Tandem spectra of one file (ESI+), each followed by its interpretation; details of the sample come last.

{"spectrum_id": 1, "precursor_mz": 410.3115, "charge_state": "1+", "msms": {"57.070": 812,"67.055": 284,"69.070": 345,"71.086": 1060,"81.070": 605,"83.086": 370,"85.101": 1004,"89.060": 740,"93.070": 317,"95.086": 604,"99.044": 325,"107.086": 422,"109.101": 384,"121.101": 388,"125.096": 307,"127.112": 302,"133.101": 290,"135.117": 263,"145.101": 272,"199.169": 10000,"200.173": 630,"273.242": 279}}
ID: Fragment formulas: 199.169 C12H23O2+, 85.101 C6H13+, 71.086 C5H11+. Ion C20H44NO7+, likely [M+NH4]+ of C20H40O7; structure open. Retention time: 305 s.
Possible structures for C20H40O7 [M+NH4]+ (probability): CCCCCCCCCC(=O)OCCOCCOCCOCCOCCO (49%); other (51%)

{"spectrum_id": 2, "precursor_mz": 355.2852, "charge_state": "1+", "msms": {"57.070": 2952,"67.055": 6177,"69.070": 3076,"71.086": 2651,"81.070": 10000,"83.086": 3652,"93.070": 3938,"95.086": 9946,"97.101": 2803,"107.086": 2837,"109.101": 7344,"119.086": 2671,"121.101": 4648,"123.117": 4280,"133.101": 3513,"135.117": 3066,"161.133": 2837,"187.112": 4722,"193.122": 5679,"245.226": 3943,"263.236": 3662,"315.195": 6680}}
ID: Tentative: MG 18:2 (C21H38O4, [M+H]+). Retention time: 308 s.

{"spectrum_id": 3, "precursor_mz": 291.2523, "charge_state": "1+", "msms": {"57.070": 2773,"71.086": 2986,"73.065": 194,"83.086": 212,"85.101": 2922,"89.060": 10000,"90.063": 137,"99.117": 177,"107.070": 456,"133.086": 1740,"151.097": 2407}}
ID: Assigned ions: 85.101 C6H13+, 71.086 C5H11+, 57.070 C4H9+. Composition C16H35O4+; not identified further. Retention time: 313 s.

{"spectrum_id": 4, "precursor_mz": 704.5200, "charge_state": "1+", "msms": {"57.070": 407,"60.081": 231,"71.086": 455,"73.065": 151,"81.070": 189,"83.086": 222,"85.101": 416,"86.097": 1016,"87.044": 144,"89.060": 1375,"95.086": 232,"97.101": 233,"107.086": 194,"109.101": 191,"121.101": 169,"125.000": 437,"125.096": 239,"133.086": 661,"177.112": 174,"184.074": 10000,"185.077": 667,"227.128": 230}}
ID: Fragments: 184.074 C5H15NO4P+, 125.000 C2H6O4P+, 86.097 C5H12N+, 71.086 C5H11+. Level 3: PC 30:1 | C38H74NO8P | [M+H]+. Retention time: 310 s.

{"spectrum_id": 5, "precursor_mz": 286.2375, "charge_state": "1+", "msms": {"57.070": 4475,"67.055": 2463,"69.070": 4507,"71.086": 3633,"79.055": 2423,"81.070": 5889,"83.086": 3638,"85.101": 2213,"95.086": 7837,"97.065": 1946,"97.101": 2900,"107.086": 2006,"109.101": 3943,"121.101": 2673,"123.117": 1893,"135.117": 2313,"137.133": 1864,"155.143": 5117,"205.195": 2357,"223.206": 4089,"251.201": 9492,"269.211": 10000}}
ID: Assigned ions: 269.211 C16H29O3+, 251.201 C16H27O2+, 155.143 C10H19O+, 95.086 C7H11+, 81.070 C6H9+, 69.070 C5H9+. Composition C16H32NO3+; not identified further. Retention time: 319 s.

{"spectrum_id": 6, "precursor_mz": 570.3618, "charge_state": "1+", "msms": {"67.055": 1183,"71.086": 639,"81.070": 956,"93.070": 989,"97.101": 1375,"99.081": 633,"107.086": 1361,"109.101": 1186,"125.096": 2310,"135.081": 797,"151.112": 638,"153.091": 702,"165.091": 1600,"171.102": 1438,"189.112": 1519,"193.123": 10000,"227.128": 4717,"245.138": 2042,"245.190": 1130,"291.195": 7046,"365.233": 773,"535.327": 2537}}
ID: Composition C28H53NNaO9+; not identified further. This ion alone may not settle the call. Retention time: 318 s.

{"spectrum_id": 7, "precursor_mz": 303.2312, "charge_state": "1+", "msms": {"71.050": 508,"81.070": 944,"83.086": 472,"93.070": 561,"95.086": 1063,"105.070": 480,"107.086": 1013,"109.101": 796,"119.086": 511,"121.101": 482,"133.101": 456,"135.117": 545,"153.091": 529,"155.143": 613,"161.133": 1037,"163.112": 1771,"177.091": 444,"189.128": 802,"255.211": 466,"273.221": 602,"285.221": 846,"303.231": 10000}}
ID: Composition C20H31O2+; not identified further. Retention time: 307 s.

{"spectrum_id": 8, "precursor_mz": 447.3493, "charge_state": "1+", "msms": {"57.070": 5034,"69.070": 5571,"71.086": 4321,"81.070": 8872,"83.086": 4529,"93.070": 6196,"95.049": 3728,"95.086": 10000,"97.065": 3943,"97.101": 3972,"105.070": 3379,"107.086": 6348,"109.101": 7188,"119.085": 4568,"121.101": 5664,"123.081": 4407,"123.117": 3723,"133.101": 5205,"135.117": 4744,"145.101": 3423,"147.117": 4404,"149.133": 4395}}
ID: Level 3: related to the [M+H]+ ion of a known compound, CC(C(O)C=CC(C)(C)O)C1CCC2(C)C3C(=O)C=C4C(CCC(O)C4(C)C)C3(C)CCC12C, with -C2H2 (-26.0157 Da). Formula C28H46O4, [M+H]+. The link is tentative. Retention time: 322 s.

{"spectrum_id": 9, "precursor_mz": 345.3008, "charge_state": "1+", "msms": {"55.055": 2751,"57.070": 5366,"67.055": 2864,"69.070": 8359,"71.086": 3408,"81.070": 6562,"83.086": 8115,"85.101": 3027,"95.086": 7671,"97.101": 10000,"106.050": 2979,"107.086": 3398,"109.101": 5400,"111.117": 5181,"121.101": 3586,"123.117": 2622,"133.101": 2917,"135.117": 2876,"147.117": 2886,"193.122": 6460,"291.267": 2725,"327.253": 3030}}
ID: Fragment formulas: 109.101 C8H13+, 97.101 C7H13+, 95.086 C7H11+, 83.086 C6H11+, 81.070 C6H9+, 69.070 C5H9+. Ion C20H41O4+, likely [M+H]+ of C20H40O4; structure open. Retention time: 304 s.

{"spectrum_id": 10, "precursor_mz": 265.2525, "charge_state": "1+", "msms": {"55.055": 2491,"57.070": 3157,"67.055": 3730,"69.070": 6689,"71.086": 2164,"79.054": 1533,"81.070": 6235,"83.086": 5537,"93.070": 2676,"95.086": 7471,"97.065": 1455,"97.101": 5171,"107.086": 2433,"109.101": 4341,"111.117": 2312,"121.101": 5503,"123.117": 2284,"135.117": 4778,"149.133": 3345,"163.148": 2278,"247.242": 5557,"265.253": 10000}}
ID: [M+H-H2O]+ of FA 18:1, C18H34O2; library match, given at the level the spectrum supports. Retention time: 323 s.

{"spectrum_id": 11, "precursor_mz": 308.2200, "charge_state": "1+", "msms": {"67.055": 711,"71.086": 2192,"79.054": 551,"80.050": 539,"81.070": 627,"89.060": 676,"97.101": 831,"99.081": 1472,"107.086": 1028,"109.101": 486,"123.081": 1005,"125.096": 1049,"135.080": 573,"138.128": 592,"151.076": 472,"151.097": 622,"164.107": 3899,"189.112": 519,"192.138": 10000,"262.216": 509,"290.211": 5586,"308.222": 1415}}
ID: Assigned ions: 290.211 C18H28NO2+, 192.138 C12H18NO+. Ion C18H30NO3+, likely [M+H]+ of C18H29NO3; structure open. Retention time: 306 s.

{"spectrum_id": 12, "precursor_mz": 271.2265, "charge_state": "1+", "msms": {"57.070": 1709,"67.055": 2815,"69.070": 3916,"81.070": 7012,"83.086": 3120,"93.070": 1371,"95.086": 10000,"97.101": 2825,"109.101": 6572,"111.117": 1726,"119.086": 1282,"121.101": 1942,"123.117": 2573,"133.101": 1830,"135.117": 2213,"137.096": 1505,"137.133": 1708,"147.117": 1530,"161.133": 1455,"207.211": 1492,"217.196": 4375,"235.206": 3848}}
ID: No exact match. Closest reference: 8-hydroxy-8-(3-octyloxiran-2-yl)octanoic acid, CCCCCCCCC1OC1C(O)CCCCCCC(=O)O ([M+H]+ 315.2530), shifted by -44.0262 (-C2H4O). Likely C16H30O3, observed as [M+H]+. Treat the relationship as a lead only. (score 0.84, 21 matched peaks). Retention time: 322 s.

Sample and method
Sample origin: Homo sapiens
Instrument: Q Exactive
Clinical group: healthy
Material: arm skin
Method: C18 positive ESI, Q Exactive
Extract: ethanol-water (9:1)
Study: Amerindians UrbanizationGradient
Tags: feces, urine, skin, urban
MassIVE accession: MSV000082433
